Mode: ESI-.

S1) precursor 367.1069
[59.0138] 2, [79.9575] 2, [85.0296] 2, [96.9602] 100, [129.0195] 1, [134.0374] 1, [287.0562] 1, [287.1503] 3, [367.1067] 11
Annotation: Ion formula C14H23O9S-; adduct and structure open. Collision energy 27.5.
Peak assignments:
  96.9602 HO4S-
  367.1067 C14H23O9S- precursor

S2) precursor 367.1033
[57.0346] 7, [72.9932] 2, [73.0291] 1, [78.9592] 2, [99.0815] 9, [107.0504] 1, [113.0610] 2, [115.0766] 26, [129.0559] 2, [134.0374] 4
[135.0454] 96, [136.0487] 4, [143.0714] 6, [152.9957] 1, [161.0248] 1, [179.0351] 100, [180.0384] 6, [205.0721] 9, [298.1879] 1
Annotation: Ion C17H19O9-, likely [M-H]- of C17H20O9; structure open. Collision energy 27.5.
Peak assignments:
  57.0346 C3H5O-
  99.0815 C6H11O-
  115.0766 C6H11O2-
  135.0454 C8H7O2-
  143.0714 C7H11O3-
  179.0351 C9H7O4-
  205.0721 C8H13O6-
Possible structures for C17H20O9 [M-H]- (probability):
  Methyl chlorogenate, COC(=O)C1(O)CC(O)C(O)C(OC(=O)C=Cc2ccc(O)c(O)c2)C1: 19%
  3-O-caffeoyl-2-(2-butyl)-2-hydroxybutanedioic acid, CCC(C)C(O)(C(=O)O)C(OC(=O)C=Cc1ccc(O)c(O)c1)C(=O)O: 17%
  COC1(C(=O)O)CCC(OC(=O)C=Cc2ccc(O)c(O)c2)C(O)C1O: 6%
  3-O-caffeoyl-1-methylquinic acid, COC1(C(=O)O)CC(O)C(O)C(OC(=O)C=Cc2ccc(O)c(O)c2)C1: 4%
  other: 54%

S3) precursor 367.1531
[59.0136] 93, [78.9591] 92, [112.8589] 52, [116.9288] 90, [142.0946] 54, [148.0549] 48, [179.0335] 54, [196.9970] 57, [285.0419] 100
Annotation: Not annotated. Collision energy 27.5.

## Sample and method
Species named by the depositors: Persicaria chinensis
Mass spectrometer: Q Exactive
Data set: Reference metabolome of Persicaria chinensis, several tissues, redundant spectra removed
